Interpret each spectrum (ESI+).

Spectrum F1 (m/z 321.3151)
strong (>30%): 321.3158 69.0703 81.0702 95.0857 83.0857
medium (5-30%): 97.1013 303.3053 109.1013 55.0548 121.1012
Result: Ion formula C22H41O+; adduct and structure open. May be an in-source fragment. tR 12.8 min.
Peak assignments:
  m/z 55.0548 C4H7+
  m/z 69.0703 C5H9+
  m/z 81.0702 C6H9+
  m/z 83.0857 C6H11+
  m/z 95.0857 C7H11+
  m/z 97.1013 C7H13+
  m/z 109.1013 C8H13+
  m/z 121.1012 C9H13+
  m/z 303.3053 C22H39+ loss of H2O
  m/z 321.3158 precursor

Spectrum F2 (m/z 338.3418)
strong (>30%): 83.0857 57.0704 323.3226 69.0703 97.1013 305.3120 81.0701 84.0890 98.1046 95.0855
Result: Ion formula C22H44NO+; adduct and structure open. May be an in-source fragment. tR 12.8 min.
Peak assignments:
  m/z 57.0704 C4H9+
  m/z 69.0703 C5H9+
  m/z 81.0701 C6H9+
  m/z 83.0857 C6H11+
  m/z 95.0855 C7H11+
  m/z 97.1013 C7H13+

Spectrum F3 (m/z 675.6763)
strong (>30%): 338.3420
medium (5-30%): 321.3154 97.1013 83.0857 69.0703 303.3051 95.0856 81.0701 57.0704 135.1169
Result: Ion formula C44H87N2O2+; adduct and structure open. Class: Fatty Acyls. tR 12.8 min.
Peak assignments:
  m/z 57.0704 C4H9+
  m/z 69.0703 C5H9+
  m/z 81.0701 C6H9+
  m/z 83.0857 C6H11+
  m/z 95.0856 C7H11+
  m/z 97.1013 C7H13+
  m/z 135.1169 C10H15+
  m/z 303.3051 C22H39+
  m/z 321.3154 C22H41O+
  m/z 338.3420 C22H44NO+

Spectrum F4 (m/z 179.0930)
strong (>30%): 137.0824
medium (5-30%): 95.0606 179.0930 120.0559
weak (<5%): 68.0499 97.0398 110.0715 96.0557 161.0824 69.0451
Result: Ion formula C8H11N4O+; adduct and structure open. tR 13.6 min.
Peak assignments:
  m/z 68.0499 C4H6N+
  m/z 95.0606 C5H7N2+ loss of C3H4N2O
  m/z 120.0559 C6H6N3+ loss of C2H5NO
  m/z 137.0824 C6H9N4+ loss of C2H2O
  m/z 179.0930 precursor

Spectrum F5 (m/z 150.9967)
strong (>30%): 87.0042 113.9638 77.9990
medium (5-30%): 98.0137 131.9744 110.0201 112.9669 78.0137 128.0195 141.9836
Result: No confident match or formula. tR 14.0 min.

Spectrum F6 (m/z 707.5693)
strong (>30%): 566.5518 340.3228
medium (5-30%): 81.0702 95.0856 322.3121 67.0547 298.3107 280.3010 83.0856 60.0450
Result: Likely formula C38H79N2O7P ([M+H]+, ion C38H80N2O7P+). tR 14.0 min.
Peak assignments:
  m/z 60.0450 C2H6NO+
  m/z 67.0547 C5H7+
  m/z 81.0702 C6H9+
  m/z 83.0856 C6H11+
  m/z 95.0856 C7H11+
  m/z 280.3010 C19H38N+
  m/z 298.3107 C19H40NO+
  m/z 322.3121 C21H40NO+
  m/z 566.5518 C36H72NO3+

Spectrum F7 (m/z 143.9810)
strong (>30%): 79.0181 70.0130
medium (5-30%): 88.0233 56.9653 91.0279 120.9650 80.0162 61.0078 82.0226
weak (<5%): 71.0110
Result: No annotation. tR 14.1 min.

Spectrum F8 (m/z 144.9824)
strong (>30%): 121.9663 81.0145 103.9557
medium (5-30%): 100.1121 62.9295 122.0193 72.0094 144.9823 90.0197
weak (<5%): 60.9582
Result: No confident match or formula. tR 14.2 min.

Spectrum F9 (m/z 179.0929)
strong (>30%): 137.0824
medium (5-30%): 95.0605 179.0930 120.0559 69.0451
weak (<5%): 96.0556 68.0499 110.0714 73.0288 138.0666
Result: Ion formula C8H11N4O+; adduct and structure open. tR 15.0 min.
Peak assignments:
  m/z 69.0451 C3H5N2+
  m/z 95.0605 C5H7N2+ loss of C3H4N2O
  m/z 96.0556 C4H6N3+ loss of C4H5NO
  m/z 120.0559 C6H6N3+ loss of C2H5NO
  m/z 137.0824 C6H9N4+ loss of C2H2O
  m/z 179.0930 precursor

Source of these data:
Sample origin: Bacteroides thetaiotaomicron
Mass spectrometer: Q Exactive
Study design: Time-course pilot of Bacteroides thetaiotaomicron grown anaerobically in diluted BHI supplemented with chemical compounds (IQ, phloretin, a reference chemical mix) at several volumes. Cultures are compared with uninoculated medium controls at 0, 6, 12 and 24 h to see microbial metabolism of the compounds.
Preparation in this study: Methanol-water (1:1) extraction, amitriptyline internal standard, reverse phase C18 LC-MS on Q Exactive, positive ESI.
Dose: 10 uL
Treatment: phloretin
Setting: anaerobic
Extract: methanol-water (1:1)
Time: 6 h
Strain: VPI-5482
Medium: diluted BHI
Method: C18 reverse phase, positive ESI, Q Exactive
Material: culture supernatant
Title: Bacteroides thetaiotaomicron
Keywords: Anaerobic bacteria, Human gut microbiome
